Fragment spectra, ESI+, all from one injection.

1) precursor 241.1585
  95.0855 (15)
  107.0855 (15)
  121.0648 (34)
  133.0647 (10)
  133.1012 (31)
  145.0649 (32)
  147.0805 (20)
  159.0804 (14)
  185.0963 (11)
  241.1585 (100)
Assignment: The ion is C17H21O+. Estimated probability 1.00. Retention time: 586 s.

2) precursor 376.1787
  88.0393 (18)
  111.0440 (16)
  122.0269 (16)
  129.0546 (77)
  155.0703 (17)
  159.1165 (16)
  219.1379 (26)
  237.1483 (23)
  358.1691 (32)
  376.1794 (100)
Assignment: Tentative composition C17H30NO6S+. Estimated probability 0.71. Retention time: 587 s.

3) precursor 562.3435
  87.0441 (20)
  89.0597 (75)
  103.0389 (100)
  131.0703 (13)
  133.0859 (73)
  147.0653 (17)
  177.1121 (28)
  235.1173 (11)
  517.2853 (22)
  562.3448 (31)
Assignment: C24H52NO13+; most likely C24H48O13 as [M+NH4]+. No structure assigned. Class: Carboxylic acids and derivatives. Estimated probability 0.99. Retention time: 587 s.
Possible structures for C24H48O13 [M+NH4]+ (probability): CCOC(=O)COCCOCCOCCOCCOCCOCCOCCOCCOCCOCCO (in silico), p=19% | COC(=O)CCOCCOCCOCCOCCOCCOCCOCCOCCOCCOCCO, p=3% | other, p=78%

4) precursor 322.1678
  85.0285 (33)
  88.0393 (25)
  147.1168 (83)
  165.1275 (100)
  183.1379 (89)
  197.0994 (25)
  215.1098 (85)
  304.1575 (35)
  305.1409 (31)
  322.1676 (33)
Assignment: C14H28NO5S+; most likely C14H27NO5S as [M+H]+. No structure assigned. Class: Carboxylic acids and derivatives. Estimated probability 0.97. Retention time: 587 s.

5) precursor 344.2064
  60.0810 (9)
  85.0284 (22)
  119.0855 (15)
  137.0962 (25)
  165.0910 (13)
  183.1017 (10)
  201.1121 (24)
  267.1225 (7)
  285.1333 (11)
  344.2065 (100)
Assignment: Lipid: CAR 10:2;O2 (C17H29NO6, [M+H]+). Retention time: 588 s.

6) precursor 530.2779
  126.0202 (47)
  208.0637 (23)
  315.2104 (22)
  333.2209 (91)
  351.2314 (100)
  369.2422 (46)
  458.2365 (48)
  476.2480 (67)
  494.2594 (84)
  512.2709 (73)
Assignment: Main product ions: 476.2480 C26H38NO5S+, 351.2314 C24H31O2+, 333.2209 C24H29O+. C26H44NO8S+; most likely C26H43NO8S as [M+H]+. No structure assigned. Class: Steroids and steroid derivatives. Estimated probability 0.94. Retention time: 589 s.
Possible structures for C26H43NO8S [M+H]+ (probability): CC(C=CC(=O)NCCS(=O)(=O)O)C1CCC2C3C(O)C(O)C4CC(O)CCC4(C)C3CC(O)C12C, p=27% | CC(C=CC(=O)NCCS(=O)(=O)O)C1CCC2C3C(O)C(O)C4CC(O)C(O)CC4(C)C3CCC12C (in silico), p=3% | other, p=70%

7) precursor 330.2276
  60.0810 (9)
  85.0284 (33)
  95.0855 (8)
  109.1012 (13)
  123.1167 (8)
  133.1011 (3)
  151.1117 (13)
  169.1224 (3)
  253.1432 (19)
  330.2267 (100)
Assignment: Lipid: CAR 10:1;O (C17H31NO5, [M+H]+). Retention time: 589 s.

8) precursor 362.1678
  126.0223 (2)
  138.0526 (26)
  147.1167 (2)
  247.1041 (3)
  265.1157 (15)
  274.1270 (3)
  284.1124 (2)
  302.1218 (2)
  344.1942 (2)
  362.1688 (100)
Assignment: C16H25N3NaO5+; most likely C16H25N3O5 as [M+Na]+. No structure assigned. Estimated probability 0.93. Retention time: 589 s.
Possible structures for C16H25N3O5 [M+Na]+ (probability): CCC(C)C(NC(=O)C1CCC(=O)N1)C(=O)N1CCCC1C(=O)O, p=29% | CC(C)CC(NC(=O)C1CCC(=O)N1)C(=O)N1CCCC1C(=O)O, p=26% | other, p=45%

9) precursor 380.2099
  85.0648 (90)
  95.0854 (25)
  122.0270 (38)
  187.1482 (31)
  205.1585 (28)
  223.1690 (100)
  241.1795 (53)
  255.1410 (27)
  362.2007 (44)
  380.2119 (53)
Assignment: C17H34NO6S+; most likely C17H33NO6S as [M+H]+. No structure assigned. Class: Carboxylic acids and derivatives. Estimated probability 0.97. Retention time: 591 s.

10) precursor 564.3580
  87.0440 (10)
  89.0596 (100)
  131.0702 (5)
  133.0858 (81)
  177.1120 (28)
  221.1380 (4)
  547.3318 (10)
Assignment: Level 2: dodecaethylene glycol | C24H50O13 | [M+NH4]+ | OCCOCCOCCOCCOCCOCCOCCOCCOCCOCCOCCOCCO. Class: Organooxygen compounds. Retention time: 591 s.

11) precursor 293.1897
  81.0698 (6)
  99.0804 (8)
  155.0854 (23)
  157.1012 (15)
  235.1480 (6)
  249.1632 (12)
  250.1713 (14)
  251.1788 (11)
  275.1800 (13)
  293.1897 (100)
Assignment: Fragments: 157.1012 C12H13+, 155.0854 C12H11+. The ion is C21H25O+. Estimated probability 0.99. Retention time: 592 s.

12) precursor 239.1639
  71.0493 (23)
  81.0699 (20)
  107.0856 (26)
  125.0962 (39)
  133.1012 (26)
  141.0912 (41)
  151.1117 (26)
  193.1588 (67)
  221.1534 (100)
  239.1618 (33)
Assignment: The ion is C14H23O3+. Estimated probability 0.99. Retention time: 592 s.

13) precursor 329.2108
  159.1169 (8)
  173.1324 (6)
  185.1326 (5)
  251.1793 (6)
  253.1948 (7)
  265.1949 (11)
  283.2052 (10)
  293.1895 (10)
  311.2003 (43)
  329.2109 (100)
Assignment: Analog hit: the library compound | CC1(C(=O)O)CCCC2(C)C1CCC13CC(CCC21)C1(CO)OC31 | [M+H-H2O]+ | delta +12.0000 | +C. That gives C21H29O3+. The link is tentative. Retention time: 592 s.

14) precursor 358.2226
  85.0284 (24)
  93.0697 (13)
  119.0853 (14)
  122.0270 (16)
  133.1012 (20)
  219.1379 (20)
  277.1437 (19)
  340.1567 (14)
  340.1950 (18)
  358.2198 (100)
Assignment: [M+H]+ of CAR 11:2;O2, C18H31NO6 (rule-based lipid annotation). Retention time: 594 s.

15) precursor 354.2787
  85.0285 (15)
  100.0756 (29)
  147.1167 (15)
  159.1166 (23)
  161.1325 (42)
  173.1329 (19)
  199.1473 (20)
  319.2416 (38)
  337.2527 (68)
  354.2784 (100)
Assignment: Assigned ions: 337.2527 C24H33O+, 319.2416 C24H31+, 161.1325 C12H17+, 100.0756 C5H10NO+. C24H36NO+; most likely C24H39NO3 as [M+H-2H2O]+. No structure assigned. Class: Steroids and steroid derivatives. Estimated probability 0.81. Retention time: 595 s.

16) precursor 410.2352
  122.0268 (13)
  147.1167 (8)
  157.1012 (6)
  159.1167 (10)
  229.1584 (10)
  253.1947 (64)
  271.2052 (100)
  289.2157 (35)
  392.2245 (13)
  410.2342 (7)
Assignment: The ion is C22H36NO4S+. Class: Steroids and steroid derivatives. Estimated probability 1.00. Retention time: 596 s.

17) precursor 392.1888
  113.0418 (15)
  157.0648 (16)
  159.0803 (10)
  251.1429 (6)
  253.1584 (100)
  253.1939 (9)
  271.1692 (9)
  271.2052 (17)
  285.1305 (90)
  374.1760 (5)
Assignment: Fragments: 285.1305 C18H21OS+, 271.2052 C19H27O+, 253.1584 C18H21O+, 159.0803 C11H11O+, 157.0648 C11H9O+, 113.0418 C6H9S+. The ion is C21H30NO4S+. Class: Steroids and steroid derivatives. Estimated probability 0.95. Retention time: 596 s.

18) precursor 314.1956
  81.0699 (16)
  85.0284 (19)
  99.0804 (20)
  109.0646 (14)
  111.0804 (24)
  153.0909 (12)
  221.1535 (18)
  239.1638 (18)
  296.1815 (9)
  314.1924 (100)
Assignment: Fragment formulas: 221.1535 C14H21O2+, 111.0804 C7H11O+, 99.0804 C6H11O+, 85.0284 C4H5O2+. Level 3: CAR 9:2;O | C16H27NO5 | [M+H]+. Retention time: 597 s.

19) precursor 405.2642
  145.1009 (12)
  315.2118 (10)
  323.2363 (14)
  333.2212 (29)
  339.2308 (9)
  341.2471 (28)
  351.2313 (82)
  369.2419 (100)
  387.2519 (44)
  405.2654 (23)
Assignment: Assigned ions: 369.2419 C24H33O3+, 351.2313 C24H31O2+. C24H37O5+; most likely C24H36O5 as [M+H]+. No structure assigned. Class: Steroids and steroid derivatives. Estimated probability 0.84. Retention time: 598 s.
Possible structures for C24H36O5 [M+H]+ (probability): 12alpha-hydroxy-3,7-diketocholanic acid, CC(CCC(=O)O)C1CCC2C3C(=O)CC4CC(=O)CCC4(C)C3CC(O)C12C, p=15% | 3alpha,12alpha-Dihydroxy-6-oxo-5beta-chol-7-en-24-oic Acid, CC(CCC(=O)O)C1CCC2C3=CC(=O)C4CC(O)CCC4(C)C3CC(O)C21C, p=9% | 6,7-diketolithocholic acid, CC(CCC(=O)O)C1CCC2C3C(=O)C(=O)C4CC(O)CCC4(C)C3CCC12C, p=4% | 3alpha-Hydroxy-1,7-dioxo-5beta-cholan-24-oic Acid, CC(CCC(=O)O)C1CCC2C3C(=O)CC4CC(O)CC(=O)C4(C)C3CCC12C, p=4% | 2beta,3beta-Dihydroxy-6-oxo-5alpha-chol-7-en-24-oic acid, CC(CCC(=O)O)C1CCC2C3=CC(=O)C4CC(O)C(O)CC4(C)C3CCC21C, p=3% | other, p=65%

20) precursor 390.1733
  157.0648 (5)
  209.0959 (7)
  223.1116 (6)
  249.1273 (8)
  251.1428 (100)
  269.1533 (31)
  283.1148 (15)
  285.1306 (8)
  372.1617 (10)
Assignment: Fragment formulas: 283.1148 C18H19OS+, 269.1533 C18H21O2+, 251.1428 C18H19O+. The ion is C21H28NO4S+. Estimated probability 0.97. Retention time: 598 s.

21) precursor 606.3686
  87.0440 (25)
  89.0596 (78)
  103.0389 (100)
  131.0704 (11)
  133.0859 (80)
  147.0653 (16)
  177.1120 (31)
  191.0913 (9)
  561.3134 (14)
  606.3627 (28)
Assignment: Peaks explained: 177.1120 C8H17O4+, 133.0859 C6H13O3+, 103.0389 C4H7O3+, 89.0596 C4H9O2+. C26H56NO14+; most likely C26H52O14 as [M+NH4]+. No structure assigned. Estimated probability 0.97. Retention time: 599 s.
Possible structures for C26H52O14 [M+NH4]+ (probability): CCOC(=O)COCCOCCOCCOCCOCCOCCOCCOCCOCCOCCOCCO (in silico), p=11% | COC(=O)CCOCCOCCOCCOCCOCCOCCOCCOCCOCCOCCOCCO, p=6% | other, p=83%

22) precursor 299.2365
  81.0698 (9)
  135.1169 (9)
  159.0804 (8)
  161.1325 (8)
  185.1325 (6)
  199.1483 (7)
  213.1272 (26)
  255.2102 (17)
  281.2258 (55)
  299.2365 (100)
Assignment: The ion is C21H31O+. Class: Steroids and steroid derivatives. Estimated probability 1.00. Retention time: 600 s.

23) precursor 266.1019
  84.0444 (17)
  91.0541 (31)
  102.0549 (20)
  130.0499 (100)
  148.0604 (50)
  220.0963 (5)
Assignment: Fragments: 148.0604 C5H10NO4+, 130.0499 C5H8NO3+. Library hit: N-Phenylacetylglutamic acid; C13H15NO5; [M+H]+; O=C(O)CCC(NC(=O)Cc1ccccc1)C(=O)O. (Organic acids and derivatives / Carboxylic acids and derivatives). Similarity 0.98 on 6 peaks. Retention time: 601 s.

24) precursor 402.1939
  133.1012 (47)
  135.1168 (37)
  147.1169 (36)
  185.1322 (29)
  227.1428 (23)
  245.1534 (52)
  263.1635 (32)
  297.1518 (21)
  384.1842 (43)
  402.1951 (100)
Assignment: The ion is C19H32NO6S+. Estimated probability 0.99. Retention time: 601 s.

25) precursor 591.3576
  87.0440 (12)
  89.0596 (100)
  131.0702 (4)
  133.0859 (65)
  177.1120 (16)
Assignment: C26H54O14, seen as [M+H]+. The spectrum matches HO-PEG13-OH, OCCOCCOCCOCCOCCOCCOCCOCCOCCOCCOCCOCCOCCO (MSI level 2). Retention time: 601 s.

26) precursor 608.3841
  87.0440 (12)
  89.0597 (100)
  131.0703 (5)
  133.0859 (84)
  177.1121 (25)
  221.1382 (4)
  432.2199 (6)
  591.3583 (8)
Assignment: Formula C26H54O14, ion [M+NH4]+. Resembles HO-PEG13-OH (OCCOCCOCCOCCOCCOCCOCCOCCOCCOCCOCCOCCOCCO) but not peak for peak; possibly an isomer. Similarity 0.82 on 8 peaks. Retention time: 601 s.

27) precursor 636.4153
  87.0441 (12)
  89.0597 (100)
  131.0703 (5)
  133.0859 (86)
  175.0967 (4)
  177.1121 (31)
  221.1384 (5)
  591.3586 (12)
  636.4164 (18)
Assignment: C28H62NO14+; most likely C28H58O14 as [M+NH4]+. No structure assigned. Class: Organooxygen compounds. Estimated probability 0.94. Retention time: 602 s.
Possible structures for C28H58O14 [M+NH4]+ (probability): CCOCCOCCOCCOCCOCCOCCOCCOCCOCCOCCOCCOCCOCCO, p=19% | OCCOCCOCCOCCOCCOCCOCCCCOCCOCCOCCOCCOCCOCCO (in silico), p=13% | other, p=68%

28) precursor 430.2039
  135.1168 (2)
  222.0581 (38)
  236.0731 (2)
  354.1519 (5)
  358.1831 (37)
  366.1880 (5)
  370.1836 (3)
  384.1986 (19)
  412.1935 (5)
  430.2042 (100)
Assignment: C24H32NO4S+; most likely C24H31NO4S as [M+H]+. No structure assigned. Estimated probability 0.83. Retention time: 602 s.

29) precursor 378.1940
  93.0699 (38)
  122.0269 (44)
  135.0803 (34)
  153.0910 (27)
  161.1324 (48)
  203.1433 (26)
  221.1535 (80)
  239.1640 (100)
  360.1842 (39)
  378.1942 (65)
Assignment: Peaks explained: 360.1842 C17H30NO5S+, 239.1640 C14H23O3+, 221.1535 C14H21O2+, 161.1324 C12H17+, 122.0269 C3H8NO2S+, 93.0699 C7H9+. The ion is C17H32NO6S+. Estimated probability 0.98. Retention time: 606 s.

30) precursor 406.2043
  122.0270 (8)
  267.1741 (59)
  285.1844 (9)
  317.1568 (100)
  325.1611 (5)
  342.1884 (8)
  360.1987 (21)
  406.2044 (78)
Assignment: C22H32NO4S+; most likely C22H31NO4S as [M+H]+. No structure assigned. Class: Steroids and steroid derivatives. Estimated probability 0.92. Retention time: 606 s.
Possible structures for C22H31NO4S [M+H]+ (probability): CC12CCC3C(C(SCC(N)C(=O)O)CC4=CC(=O)CCC43C)C1CCC2=O, p=12% | CC12CCC3C(CCC4=CC(=O)CC(SCC(N)C(=O)O)C43C)C1CCC2=O (in silico), p=8% | CC12CCC3C(CCC4=C(SCC(N)C(=O)O)C(=O)CCC43C)C1CCC2=O (in silico), p=5% | other, p=75%

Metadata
Sample origin: Homo sapiens
Method: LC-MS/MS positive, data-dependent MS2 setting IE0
Material: meconium
Title: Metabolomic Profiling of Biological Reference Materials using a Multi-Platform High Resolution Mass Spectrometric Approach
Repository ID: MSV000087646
